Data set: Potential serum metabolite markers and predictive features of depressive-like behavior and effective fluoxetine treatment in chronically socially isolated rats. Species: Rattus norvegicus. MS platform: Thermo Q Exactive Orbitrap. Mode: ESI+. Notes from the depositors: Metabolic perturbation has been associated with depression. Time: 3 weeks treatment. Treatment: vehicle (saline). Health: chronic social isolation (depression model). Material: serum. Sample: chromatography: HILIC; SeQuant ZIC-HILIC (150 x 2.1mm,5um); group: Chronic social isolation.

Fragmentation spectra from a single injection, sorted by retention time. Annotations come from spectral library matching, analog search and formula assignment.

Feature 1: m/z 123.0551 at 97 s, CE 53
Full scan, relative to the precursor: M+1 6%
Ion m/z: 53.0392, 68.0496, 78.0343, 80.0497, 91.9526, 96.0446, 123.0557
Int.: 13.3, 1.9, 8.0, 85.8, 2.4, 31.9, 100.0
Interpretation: C6H6N2O, seen as [M+H]+. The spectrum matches Nicotinamide, NC(=O)c1cccnc1 (MSI level 2). Belongs to Pyridines and derivatives.
Peak assignments: m/z 53.0392 C4H5+ (loss of C2H2N2O); m/z 68.0496 C4H6N+ (loss of C2HNO); m/z 78.0343 C5H4N+ (loss of CH3NO); m/z 80.0497 C5H6N+ (loss of HNCO); m/z 96.0446 C5H6NO+ (loss of HCN); m/z 123.0557 C6H7N2O+ precursor

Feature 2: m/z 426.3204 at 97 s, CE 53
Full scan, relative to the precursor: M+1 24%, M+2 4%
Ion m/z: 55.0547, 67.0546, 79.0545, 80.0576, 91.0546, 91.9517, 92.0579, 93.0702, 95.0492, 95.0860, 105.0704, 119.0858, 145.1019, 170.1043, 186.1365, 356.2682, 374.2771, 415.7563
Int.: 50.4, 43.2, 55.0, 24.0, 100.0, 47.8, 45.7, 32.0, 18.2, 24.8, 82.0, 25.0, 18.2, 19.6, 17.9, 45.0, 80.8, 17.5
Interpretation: Composition C24H44NO5+; not identified further. Confidence 0.99.
Peak assignments: m/z 55.0547 C4H7+; m/z 67.0546 C5H7+; m/z 79.0545 C6H7+; m/z 91.0546 C7H7+; m/z 93.0702 C7H9+; m/z 95.0492 C6H7O+; m/z 95.0860 C7H11+; m/z 105.0704 C8H9+; m/z 119.0858 C9H11+; m/z 145.1019 C11H13+

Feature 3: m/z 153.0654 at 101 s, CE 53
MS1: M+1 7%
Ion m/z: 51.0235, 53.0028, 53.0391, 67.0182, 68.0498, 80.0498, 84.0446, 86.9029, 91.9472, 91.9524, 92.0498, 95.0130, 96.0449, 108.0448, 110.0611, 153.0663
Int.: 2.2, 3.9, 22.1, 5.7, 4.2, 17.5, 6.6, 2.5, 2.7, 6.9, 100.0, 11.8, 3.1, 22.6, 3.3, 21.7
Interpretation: Level 3: C7H8N2O2 | [M+H]+ | Cn1ccc(=O)c(C(=N)O)c1 or isomer. Compound class: Organoheterocyclic compounds > Pyridines and derivatives.
Peak assignments: m/z 51.0235 C4H3+ (loss of C3H6N2O2); m/z 53.0028 C3HO+ (loss of C4H8N2O); m/z 53.0391 C4H5+ (loss of C3H4N2O2); m/z 67.0182 C4H3O+ (loss of C3H6N2O); m/z 68.0498 C4H6N+ (loss of C3H3NO2); m/z 80.0498 C5H6N+ (loss of C2H3NO2); m/z 84.0446 C4H6NO+ (loss of C3H3NO); m/z 92.0498 C6H6N+ (loss of CH3NO2); m/z 95.0130 C5H3O2+ (loss of C2H6N2); m/z 108.0448 C6H6NO+ (loss of CH3NO); m/z 153.0663 C7H9N2O2+ precursor

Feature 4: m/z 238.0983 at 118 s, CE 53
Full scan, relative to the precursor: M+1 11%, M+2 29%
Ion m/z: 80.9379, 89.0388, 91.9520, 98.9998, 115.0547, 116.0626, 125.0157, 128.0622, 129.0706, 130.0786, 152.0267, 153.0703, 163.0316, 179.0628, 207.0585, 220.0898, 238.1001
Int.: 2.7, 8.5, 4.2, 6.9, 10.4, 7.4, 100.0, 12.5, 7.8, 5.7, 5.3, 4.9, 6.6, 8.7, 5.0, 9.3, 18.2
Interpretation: Level 3: C13H16ClNO | [M+H]+ | Ketamine or isomer | CNC1(c2ccccc2Cl)CCCCC1=O. Belongs to Benzenoids / Benzene and substituted derivatives.
Peak assignments: m/z 89.0388 C7H5+ (loss of C6H12ClNO); m/z 98.9998 C5H4Cl+ (loss of C8H13NO); m/z 115.0547 C9H7+ (loss of C4H10ClNO); m/z 125.0157 C7H6Cl+ (loss of C6H11NO); m/z 128.0622 C10H8+•; m/z 129.0706 C10H9+ (loss of C3H8ClNO); m/z 152.0267 C8H7ClN+ (loss of C5H10O); m/z 163.0316 C10H8Cl+ (loss of C3H9NO); m/z 238.1001 C13H17ClNO+ precursor

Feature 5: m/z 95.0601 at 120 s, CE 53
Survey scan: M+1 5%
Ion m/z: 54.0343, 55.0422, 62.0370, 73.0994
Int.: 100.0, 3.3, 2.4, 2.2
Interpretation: Composition C5H7N2+; not identified further. Confidence 0.98.
Peak assignments: m/z 54.0343 C3H4N+ (loss of C2H3N)

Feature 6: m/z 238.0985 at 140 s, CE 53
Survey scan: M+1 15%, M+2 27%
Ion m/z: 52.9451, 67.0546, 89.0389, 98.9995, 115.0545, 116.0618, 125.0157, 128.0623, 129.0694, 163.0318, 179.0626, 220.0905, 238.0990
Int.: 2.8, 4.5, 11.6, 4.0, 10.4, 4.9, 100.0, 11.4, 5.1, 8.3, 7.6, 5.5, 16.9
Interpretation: C13H16ClNO, [M+H]+: Ketamine or an isomer (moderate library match). CNC1(c2ccccc2Cl)CCCCC1=O. Class: Benzenoids / Benzene and substituted derivatives.
Peak assignments: m/z 67.0546 C5H7+ (loss of C8H10ClNO); m/z 89.0389 C7H5+ (loss of C6H12ClNO); m/z 98.9995 C5H4Cl+ (loss of C8H13NO); m/z 115.0545 C9H7+ (loss of C4H10ClNO); m/z 125.0157 C7H6Cl+ (loss of C6H11NO); m/z 128.0623 C10H8+•; m/z 129.0694 C10H9+ (loss of C3H8ClNO); m/z 163.0318 C10H8Cl+ (loss of C3H9NO); m/z 238.0990 C13H17ClNO+ precursor

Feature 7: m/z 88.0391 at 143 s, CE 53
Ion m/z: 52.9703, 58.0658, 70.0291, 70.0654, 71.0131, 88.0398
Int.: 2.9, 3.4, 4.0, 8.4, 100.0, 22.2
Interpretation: Composition C3H6NO2+; not identified further. Confidence 1.00.
Peak assignments: m/z 70.0291 C3H4NO+ (loss of H2O); m/z 71.0131 C3H3O2+ (loss of NH3); m/z 88.0398 C3H6NO2+ precursor

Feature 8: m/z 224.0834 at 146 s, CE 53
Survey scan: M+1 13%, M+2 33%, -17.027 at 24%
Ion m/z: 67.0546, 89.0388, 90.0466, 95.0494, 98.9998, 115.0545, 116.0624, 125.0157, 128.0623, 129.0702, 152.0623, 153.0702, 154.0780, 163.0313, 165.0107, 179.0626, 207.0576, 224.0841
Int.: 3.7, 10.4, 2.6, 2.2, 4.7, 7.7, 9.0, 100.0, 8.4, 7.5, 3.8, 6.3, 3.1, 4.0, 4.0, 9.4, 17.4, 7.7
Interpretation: [M+H]+ of C12H14ClNO. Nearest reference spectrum Norketamine, NC1(c2ccccc2Cl)CCCCC1=O; the fit is partial, so an isomer is as likely. (Benzenoids / Benzene and substituted derivatives).
Peak assignments: m/z 67.0546 C5H7+ (loss of C7H8ClNO); m/z 95.0494 C6H7O+ (loss of C6H8ClN); m/z 115.0545 C9H7+ (loss of C3H8ClNO); m/z 125.0157 C7H6Cl+ (loss of C5H9NO); m/z 129.0702 C10H9+ (loss of C2H6ClNO); m/z 163.0313 C10H8Cl+ (loss of C2H7NO); m/z 165.0107 C9H6ClO+ (loss of C3H9N); m/z 179.0626 C11H12Cl+ (loss of CH3NO); m/z 207.0576 C12H12ClO+ (loss of NH3); m/z 224.0841 C12H15ClNO+ precursor

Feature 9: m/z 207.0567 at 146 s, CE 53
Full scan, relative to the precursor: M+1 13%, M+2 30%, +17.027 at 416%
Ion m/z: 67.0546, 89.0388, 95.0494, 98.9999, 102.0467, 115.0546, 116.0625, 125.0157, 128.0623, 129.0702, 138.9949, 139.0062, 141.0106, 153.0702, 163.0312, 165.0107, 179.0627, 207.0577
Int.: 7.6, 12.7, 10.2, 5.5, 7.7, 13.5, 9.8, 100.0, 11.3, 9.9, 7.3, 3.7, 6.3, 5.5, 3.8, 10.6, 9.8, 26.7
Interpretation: Composition C12H12ClO+; not identified further. Confidence 0.99.
Structure candidates for C12H13ClO2 [M+H-H2O]+, most likely first: 15% 2-(2-chlorophenyl)-2-hydroxycyclohexan-1-one, O=C1CCCCC1(O)c1ccccc1Cl; 85% none of these
Peak assignments: m/z 67.0546 C5H7+ (loss of C7H5ClO); m/z 89.0388 C7H5+ (loss of C5H7ClO); m/z 95.0494 C6H7O+ (loss of C6H5Cl); m/z 98.9999 C5H4Cl+ (loss of C7H8O); m/z 115.0546 C9H7+ (loss of C3H5ClO); m/z 125.0157 C7H6Cl+ (loss of C5H6O); m/z 128.0623 C10H8+•; m/z 129.0702 C10H9+ (loss of C2H3ClO); m/z 138.9949 C7H4ClO+ (loss of C5H8); m/z 141.0106 C7H6ClO+ (loss of C5H6); m/z 153.0702 C12H9+ (loss of H3ClO); m/z 165.0107 C9H6ClO+ (loss of C3H6); m/z 179.0627 C11H12Cl+ (loss of CO); m/z 207.0577 C12H12ClO+ precursor

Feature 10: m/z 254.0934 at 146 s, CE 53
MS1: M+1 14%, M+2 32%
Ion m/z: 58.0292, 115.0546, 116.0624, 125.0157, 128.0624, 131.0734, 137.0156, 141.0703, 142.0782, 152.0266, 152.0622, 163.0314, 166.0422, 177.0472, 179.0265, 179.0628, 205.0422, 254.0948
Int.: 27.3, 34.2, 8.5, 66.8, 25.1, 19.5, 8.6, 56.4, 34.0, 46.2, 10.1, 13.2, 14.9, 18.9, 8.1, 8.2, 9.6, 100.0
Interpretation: Ion C13H17ClNO2+, likely [M+H]+ of C13H16ClNO2; structure open. Confidence 0.75.
Structure candidates for C13H16ClNO2 [M+H]+, most likely first: 12% 4-Hydroxyketamine, CNC1(c2ccccc2Cl)CC(O)CCC1=O; 12% Cyclohexanone, 2-(2-chlorophenyl)-6-hydroxy-2-(methylamino), CNC1(c2ccccc2Cl)CCCC(O)C1=O; 9% CNC1(c2ccccc2Cl)CCC(O)CC1=O; 67% none of these
Peak assignments: m/z 58.0292 C2H4NO+ (loss of C11H13ClO); m/z 115.0546 C9H7+ (loss of C4H10ClNO2); m/z 116.0624 C9H8+•; m/z 125.0157 C7H6Cl+ (loss of C6H11NO2); m/z 128.0624 C10H8+•; m/z 131.0734 C9H9N+•; m/z 137.0156 C8H6Cl+ (loss of C5H11NO2); m/z 141.0703 C11H9+ (loss of C2H8ClNO2); m/z 142.0782 C11H10+•; m/z 152.0266 C8H7ClN+ (loss of C5H10O2); m/z 152.0622 C12H8+•; m/z 163.0314 C10H8Cl+ (loss of C3H9NO2); m/z 166.0422 C9H9ClN+ (loss of C4H8O2); m/z 177.0472 C11H10Cl+ (loss of C2H7NO2); m/z 179.0265 C10H8ClO+ (loss of C3H9NO); m/z 179.0628 C11H12Cl+ (loss of C2H5NO2); m/z 205.0422 C12H10ClO+ (loss of CH7NO); m/z 254.0948 C13H17ClNO2+ precursor

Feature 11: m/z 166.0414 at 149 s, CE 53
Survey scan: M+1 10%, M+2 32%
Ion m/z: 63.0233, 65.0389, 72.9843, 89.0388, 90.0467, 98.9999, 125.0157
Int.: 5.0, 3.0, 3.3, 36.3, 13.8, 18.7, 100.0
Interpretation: Composition C9H9ClN+; not identified further. Likely class: Benzene and substituted derivatives. Possibly formed in the source. Confidence 0.99.
Peak assignments: m/z 63.0233 C5H3+ (loss of C4H6ClN); m/z 89.0388 C7H5+ (loss of C2H4ClN); m/z 90.0467 C7H6+•; m/z 98.9999 C5H4Cl+ (loss of C4H5N); m/z 125.0157 C7H6Cl+ (loss of C2H3N)

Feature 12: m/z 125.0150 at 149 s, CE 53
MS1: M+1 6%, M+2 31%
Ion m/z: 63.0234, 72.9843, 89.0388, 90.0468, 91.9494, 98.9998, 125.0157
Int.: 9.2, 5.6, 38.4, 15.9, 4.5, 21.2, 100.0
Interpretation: Composition C7H6Cl+; not identified further. Confidence 0.99.
Peak assignments: m/z 63.0234 C5H3+ (loss of C2H3Cl); m/z 72.9843 C3H2Cl+ (loss of C4H4); m/z 89.0388 C7H5+ (loss of HCl); m/z 90.0468 C7H6+•; m/z 98.9998 C5H4Cl+ (loss of C2H2); m/z 125.0157 C7H6Cl+ precursor

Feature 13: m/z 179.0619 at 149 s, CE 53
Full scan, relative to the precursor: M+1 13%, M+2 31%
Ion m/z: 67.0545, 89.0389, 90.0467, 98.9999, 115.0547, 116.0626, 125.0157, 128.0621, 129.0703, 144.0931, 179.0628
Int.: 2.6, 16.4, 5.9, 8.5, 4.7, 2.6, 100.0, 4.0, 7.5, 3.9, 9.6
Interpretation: Composition C11H12Cl+; not identified further. Likely class: Benzene and substituted derivatives. Possibly formed in the source. Confidence 0.99.
Peak assignments: m/z 89.0389 C7H5+ (loss of C4H7Cl); m/z 98.9999 C5H4Cl+ (loss of C6H8); m/z 115.0547 C9H7+ (loss of C2H5Cl); m/z 125.0157 C7H6Cl+ (loss of C4H6); m/z 129.0703 C10H9+ (loss of CH3Cl); m/z 179.0628 C11H12Cl+ precursor

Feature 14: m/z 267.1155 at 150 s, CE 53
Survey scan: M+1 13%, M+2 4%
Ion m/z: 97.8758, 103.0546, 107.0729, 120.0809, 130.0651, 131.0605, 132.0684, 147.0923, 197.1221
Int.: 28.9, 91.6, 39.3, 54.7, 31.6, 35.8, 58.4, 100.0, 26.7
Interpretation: Ion C13H19N2O2S+; neutral C13H18N2O2S, RDBE 6; structure open.
Peak assignments: m/z 103.0546 C8H7+ (loss of C5H12N2O2S); m/z 107.0729 C7H9N+•; m/z 120.0809 C8H10N+ (loss of C5H9NO2S); m/z 130.0651 C9H8N+ (loss of C4H11NO2S); m/z 131.0605 C8H7N2+ (loss of C5H12O2S); m/z 132.0684 C8H8N2+•; m/z 147.0923 C9H11N2+ (loss of C4H8O2S)

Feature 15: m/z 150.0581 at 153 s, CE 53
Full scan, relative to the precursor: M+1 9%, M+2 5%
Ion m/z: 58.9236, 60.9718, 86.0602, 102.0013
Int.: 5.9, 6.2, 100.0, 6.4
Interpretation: Composition C5H12NO2S+; not identified further. Confidence 0.97.
Peak assignments: m/z 86.0602 C4H8NO+ (loss of CH4OS); m/z 102.0013 C3H4NOS+ (loss of C2H8O)

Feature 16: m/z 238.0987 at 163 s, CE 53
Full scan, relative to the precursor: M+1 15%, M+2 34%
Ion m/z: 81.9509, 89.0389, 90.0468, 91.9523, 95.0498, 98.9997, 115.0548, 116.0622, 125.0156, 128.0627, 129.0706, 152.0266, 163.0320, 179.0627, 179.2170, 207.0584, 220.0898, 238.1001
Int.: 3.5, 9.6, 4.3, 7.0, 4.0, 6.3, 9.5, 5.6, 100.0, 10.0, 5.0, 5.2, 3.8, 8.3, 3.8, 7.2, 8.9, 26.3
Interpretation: C13H16ClNO, [M+H]+: Ketamine or an isomer (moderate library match). c1(C2(NC)CCCCC2=O)ccccc1Cl. Compound class: Benzenoids / Benzene and substituted derivatives.
Peak assignments: m/z 115.0548 C9H7+ (loss of C4H10ClNO); m/z 125.0156 C7H6Cl+ (loss of C6H11NO); m/z 128.0627 C10H8+•; m/z 129.0706 C10H9+ (loss of C3H8ClNO); m/z 152.0266 C8H7ClN+ (loss of C5H10O); m/z 163.0320 C10H8Cl+ (loss of C3H9NO); m/z 179.0627 C11H12Cl+ (loss of C2H5NO); m/z 207.0584 C12H12ClO+ (loss of CH5N); m/z 220.0898 C13H15ClN+ (loss of H2O); m/z 238.1001 C13H17ClNO+ precursor

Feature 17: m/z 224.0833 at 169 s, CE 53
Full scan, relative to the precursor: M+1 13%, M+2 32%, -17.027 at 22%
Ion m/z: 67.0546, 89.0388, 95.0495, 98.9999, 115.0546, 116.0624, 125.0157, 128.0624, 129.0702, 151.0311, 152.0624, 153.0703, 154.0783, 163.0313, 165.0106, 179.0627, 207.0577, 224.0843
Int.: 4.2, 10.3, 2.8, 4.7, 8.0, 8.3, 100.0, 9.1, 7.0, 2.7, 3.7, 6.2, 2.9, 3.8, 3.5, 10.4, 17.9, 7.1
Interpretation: Formula C12H14ClNO, ion [M+H]+. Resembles Norketamine (NC1(c2ccccc2Cl)CCCCC1=O) but not peak for peak; possibly an isomer. Class: Benzenoids / Benzene and substituted derivatives.
Peak assignments: m/z 67.0546 C5H7+ (loss of C7H8ClNO); m/z 95.0495 C6H7O+ (loss of C6H8ClN); m/z 115.0546 C9H7+ (loss of C3H8ClNO); m/z 125.0157 C7H6Cl+ (loss of C5H9NO); m/z 129.0702 C10H9+ (loss of C2H6ClNO); m/z 151.0311 C9H8Cl+ (loss of C3H7NO); m/z 163.0313 C10H8Cl+ (loss of C2H7NO); m/z 165.0106 C9H6ClO+ (loss of C3H9N); m/z 179.0627 C11H12Cl+ (loss of CH3NO); m/z 207.0577 C12H12ClO+ (loss of NH3); m/z 224.0843 C12H15ClNO+ precursor

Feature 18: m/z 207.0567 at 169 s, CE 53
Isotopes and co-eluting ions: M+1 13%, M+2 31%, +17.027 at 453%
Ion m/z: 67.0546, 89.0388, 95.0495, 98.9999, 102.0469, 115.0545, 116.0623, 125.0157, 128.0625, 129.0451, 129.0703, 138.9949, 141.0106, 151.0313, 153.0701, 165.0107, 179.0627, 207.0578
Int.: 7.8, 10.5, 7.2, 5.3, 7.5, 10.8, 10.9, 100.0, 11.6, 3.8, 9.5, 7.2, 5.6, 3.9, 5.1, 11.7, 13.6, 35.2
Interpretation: Composition C12H12ClO+; not identified further. Confidence 0.99.
Structure candidates for C12H13ClO2 [M+H-H2O]+, most likely first: 15% 2-(2-chlorophenyl)-2-hydroxycyclohexan-1-one, O=C1CCCCC1(O)c1ccccc1Cl; 85% none of these
Peak assignments: m/z 67.0546 C5H7+ (loss of C7H5ClO); m/z 89.0388 C7H5+ (loss of C5H7ClO); m/z 95.0495 C6H7O+ (loss of C6H5Cl); m/z 98.9999 C5H4Cl+ (loss of C7H8O); m/z 115.0545 C9H7+ (loss of C3H5ClO); m/z 116.0623 C9H8+•; m/z 125.0157 C7H6Cl+ (loss of C5H6O); m/z 128.0625 C10H8+•; m/z 129.0703 C10H9+ (loss of C2H3ClO); m/z 138.9949 C7H4ClO+ (loss of C5H8); m/z 141.0106 C7H6ClO+ (loss of C5H6); m/z 153.0701 C12H9+ (loss of H3ClO); m/z 165.0107 C9H6ClO+ (loss of C3H6); m/z 179.0627 C11H12Cl+ (loss of CO); m/z 207.0578 C12H12ClO+ precursor

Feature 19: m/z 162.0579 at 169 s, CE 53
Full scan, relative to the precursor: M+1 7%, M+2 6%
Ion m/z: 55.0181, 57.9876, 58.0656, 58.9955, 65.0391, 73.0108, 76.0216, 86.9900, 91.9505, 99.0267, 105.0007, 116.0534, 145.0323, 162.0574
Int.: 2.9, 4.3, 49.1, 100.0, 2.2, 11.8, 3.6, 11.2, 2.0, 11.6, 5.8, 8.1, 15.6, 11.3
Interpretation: Ion C6H12NO2S+, likely [M+H]+ of C6H11NO2S; structure open. Likely class: Carboxylic acids and derivatives. Confidence 0.99.
Structure candidates for C6H11NO2S [M+H]+, most likely first: 29% CC1(C)NC(C(=O)O)CS1; 24% 2-ethyl-1,3-thiazolidine-4-carboxylic acid, CCC1NC(C(=O)O)CS1; 4% 6-methylthiomorpholine-3-carboxylic acid, CC1CNC(C(=O)O)CS1; 43% none of these
Peak assignments: m/z 58.0656 C3H8N+ (loss of C3H4O2S); m/z 58.9955 C2H3S+ (loss of C4H9NO2); m/z 73.0108 C3H5S+ (loss of C3H7NO2); m/z 86.9900 C3H3OS+ (loss of C3H9NO); m/z 99.0267 C5H7S+ (loss of CH5NO2); m/z 105.0007 C3H5O2S+ (loss of C3H7N); m/z 116.0534 C5H10NS+ (loss of CH2O2); m/z 145.0323 C6H9O2S+ (loss of NH3); m/z 162.0574 C6H12NO2S+ precursor

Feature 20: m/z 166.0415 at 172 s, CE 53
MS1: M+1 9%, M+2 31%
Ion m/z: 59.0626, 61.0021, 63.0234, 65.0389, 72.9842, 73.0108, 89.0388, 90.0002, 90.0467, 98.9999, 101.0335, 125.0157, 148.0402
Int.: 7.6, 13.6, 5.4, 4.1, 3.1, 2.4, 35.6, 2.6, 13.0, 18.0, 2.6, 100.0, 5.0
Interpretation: Composition C9H9ClN+; not identified further. Likely class: Benzene and substituted derivatives. Confidence 0.99.
Peak assignments: m/z 63.0234 C5H3+ (loss of C4H6ClN); m/z 65.0389 C5H5+ (loss of C4H4ClN); m/z 89.0388 C7H5+ (loss of C2H4ClN); m/z 90.0467 C7H6+•; m/z 98.9999 C5H4Cl+ (loss of C4H5N); m/z 125.0157 C7H6Cl+ (loss of C2H3N)

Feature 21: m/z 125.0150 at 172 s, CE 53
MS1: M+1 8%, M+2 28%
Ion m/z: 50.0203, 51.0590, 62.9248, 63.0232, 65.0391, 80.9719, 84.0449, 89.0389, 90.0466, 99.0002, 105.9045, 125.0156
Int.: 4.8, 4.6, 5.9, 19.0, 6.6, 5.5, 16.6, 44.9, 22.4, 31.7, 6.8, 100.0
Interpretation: Composition C7H6Cl+; not identified further. Confidence 0.99.
Peak assignments: m/z 63.0232 C5H3+ (loss of C2H3Cl); m/z 65.0391 C5H5+ (loss of C2HCl); m/z 89.0389 C7H5+ (loss of HCl); m/z 90.0466 C7H6+•; m/z 99.0002 C5H4Cl+ (loss of C2H2); m/z 125.0156 C7H6Cl+ precursor

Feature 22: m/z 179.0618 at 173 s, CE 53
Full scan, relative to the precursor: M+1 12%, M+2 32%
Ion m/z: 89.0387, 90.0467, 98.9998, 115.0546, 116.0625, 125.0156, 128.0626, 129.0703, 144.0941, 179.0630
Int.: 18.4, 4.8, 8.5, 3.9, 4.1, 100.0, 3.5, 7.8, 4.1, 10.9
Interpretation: Composition C11H12Cl+; not identified further. Likely class: Benzene and substituted derivatives. Confidence 0.99.
Peak assignments: m/z 89.0387 C7H5+ (loss of C4H7Cl); m/z 98.9998 C5H4Cl+ (loss of C6H8); m/z 125.0156 C7H6Cl+ (loss of C4H6); m/z 129.0703 C10H9+ (loss of CH3Cl); m/z 179.0630 C11H12Cl+ precursor

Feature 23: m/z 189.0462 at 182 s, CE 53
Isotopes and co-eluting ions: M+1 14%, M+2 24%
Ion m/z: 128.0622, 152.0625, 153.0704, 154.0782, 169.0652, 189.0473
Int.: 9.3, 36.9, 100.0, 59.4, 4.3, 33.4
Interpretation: Composition C12H10Cl+; not identified further. Confidence 0.99.
Peak assignments: m/z 153.0704 C12H9+ (loss of HCl); m/z 154.0782 C12H10+•; m/z 189.0473 C12H10Cl+ precursor

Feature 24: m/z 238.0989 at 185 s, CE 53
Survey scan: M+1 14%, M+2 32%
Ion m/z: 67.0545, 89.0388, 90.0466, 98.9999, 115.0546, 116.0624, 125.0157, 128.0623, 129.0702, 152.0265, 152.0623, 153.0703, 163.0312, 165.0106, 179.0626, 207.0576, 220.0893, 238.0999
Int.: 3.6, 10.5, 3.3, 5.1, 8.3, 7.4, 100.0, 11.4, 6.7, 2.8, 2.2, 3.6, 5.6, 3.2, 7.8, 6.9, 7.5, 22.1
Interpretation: [M+H]+, C13H16ClNO, CNC1(c2ccccc2Cl)CCCCC1=O, Ketamine [level 2]. Compound class: Benzenoids / Benzene and substituted derivatives.
Peak assignments: m/z 67.0545 C5H7+ (loss of C8H10ClNO); m/z 89.0388 C7H5+ (loss of C6H12ClNO); m/z 98.9999 C5H4Cl+ (loss of C8H13NO); m/z 115.0546 C9H7+ (loss of C4H10ClNO); m/z 125.0157 C7H6Cl+ chlorobenzyl; m/z 128.0623 C10H8+•; m/z 129.0702 C10H9+ (loss of C3H8ClNO); m/z 152.0265 C8H7ClN+ (loss of C5H10O); m/z 163.0312 C10H8Cl+ (loss of C3H9NO); m/z 165.0106 C9H6ClO+ (loss of C4H11N); m/z 238.0999 C13H17ClNO+ precursor

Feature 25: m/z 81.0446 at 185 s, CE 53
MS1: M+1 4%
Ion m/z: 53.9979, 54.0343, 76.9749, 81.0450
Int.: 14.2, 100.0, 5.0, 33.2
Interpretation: Ion C4H5N2+, likely [M+H]+ of C4H4N2; structure open. Confidence 0.93.
Structure candidates for C4H4N2 [M+H]+, most likely first: 37% Pyrimidine, c1cncnc1; 28% Pyrazine, c1cnccn1; 8% Pyridazine, c1ccnnc1; 27% none of these
Peak assignments: m/z 54.0343 C3H4N+ (loss of HCN); m/z 81.0450 C4H5N2+ precursor

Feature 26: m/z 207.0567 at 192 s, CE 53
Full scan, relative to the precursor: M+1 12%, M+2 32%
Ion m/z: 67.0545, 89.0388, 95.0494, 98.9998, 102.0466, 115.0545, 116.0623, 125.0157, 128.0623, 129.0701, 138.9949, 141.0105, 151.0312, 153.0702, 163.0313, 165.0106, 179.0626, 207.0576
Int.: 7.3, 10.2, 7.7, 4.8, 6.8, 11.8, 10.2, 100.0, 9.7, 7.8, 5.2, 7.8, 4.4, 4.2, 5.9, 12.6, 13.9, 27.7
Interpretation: Composition C12H12ClO+; not identified further. Confidence 0.99.
Peak assignments: m/z 67.0545 C5H7+ (loss of C7H5ClO); m/z 89.0388 C7H5+ (loss of C5H7ClO); m/z 95.0494 C6H7O+ (loss of C6H5Cl); m/z 98.9998 C5H4Cl+ (loss of C7H8O); m/z 115.0545 C9H7+ (loss of C3H5ClO); m/z 116.0623 C9H8+•; m/z 125.0157 C7H6Cl+ (loss of C5H6O); m/z 129.0701 C10H9+ (loss of C2H3ClO); m/z 138.9949 C7H4ClO+ (loss of C5H8); m/z 141.0105 C7H6ClO+ (loss of C5H6); m/z 151.0312 C9H8Cl+ (loss of C3H4O); m/z 153.0702 C12H9+ (loss of H3ClO); m/z 163.0313 C10H8Cl+ (loss of C2H4O); m/z 165.0106 C9H6ClO+ (loss of C3H6); m/z 179.0626 C11H12Cl+ (loss of CO); m/z 207.0576 C12H12ClO+ precursor

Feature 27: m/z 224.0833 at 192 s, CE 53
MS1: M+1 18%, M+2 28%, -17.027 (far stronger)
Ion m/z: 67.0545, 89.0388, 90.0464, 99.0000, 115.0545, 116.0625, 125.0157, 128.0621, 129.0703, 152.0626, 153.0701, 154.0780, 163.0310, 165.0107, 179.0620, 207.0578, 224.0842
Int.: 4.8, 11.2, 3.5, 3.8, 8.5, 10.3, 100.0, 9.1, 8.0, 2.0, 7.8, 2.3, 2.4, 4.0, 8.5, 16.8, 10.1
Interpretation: Tentative: Norketamine (C12H14ClNO, [M+H]+), NC1(c2ccccc2Cl)CCCCC1=O, or a close isomer. Class: Benzene and substituted derivatives.
Peak assignments: m/z 67.0545 C5H7+ (loss of C7H8ClNO); m/z 115.0545 C9H7+ (loss of C3H8ClNO); m/z 116.0625 C9H8+•; m/z 125.0157 C7H6Cl+ (loss of C5H9NO); m/z 129.0703 C10H9+ (loss of C2H6ClNO); m/z 163.0310 C10H8Cl+ (loss of C2H7NO); m/z 165.0107 C9H6ClO+ (loss of C3H9N); m/z 179.0620 C11H12Cl+ (loss of CH3NO); m/z 207.0578 C12H12ClO+ (loss of NH3); m/z 224.0842 C12H15ClNO+ precursor

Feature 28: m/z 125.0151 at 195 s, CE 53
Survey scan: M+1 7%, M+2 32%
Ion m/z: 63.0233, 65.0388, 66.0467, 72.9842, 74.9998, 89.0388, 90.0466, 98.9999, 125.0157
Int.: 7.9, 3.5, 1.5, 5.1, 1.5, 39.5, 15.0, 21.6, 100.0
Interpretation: Composition C7H6Cl+; not identified further. Confidence 0.99.
Peak assignments: m/z 63.0233 C5H3+ (loss of C2H3Cl); m/z 65.0388 C5H5+ (loss of C2HCl); m/z 72.9842 C3H2Cl+ (loss of C4H4); m/z 89.0388 C7H5+ (loss of HCl); m/z 90.0466 C7H6+•; m/z 98.9999 C5H4Cl+ (loss of C2H2); m/z 125.0157 C7H6Cl+ precursor

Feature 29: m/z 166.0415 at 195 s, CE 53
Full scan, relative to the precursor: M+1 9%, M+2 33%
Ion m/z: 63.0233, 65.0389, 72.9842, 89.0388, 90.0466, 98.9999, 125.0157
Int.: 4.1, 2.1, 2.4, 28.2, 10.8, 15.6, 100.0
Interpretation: Composition C9H9ClN+; not identified further. Likely class: Benzene and substituted derivatives. Confidence 0.99.
Peak assignments: m/z 63.0233 C5H3+ (loss of C4H6ClN); m/z 89.0388 C7H5+ (loss of C2H4ClN); m/z 90.0466 C7H6+•; m/z 98.9999 C5H4Cl+ (loss of C4H5N); m/z 125.0157 C7H6Cl+ (loss of C2H3N)
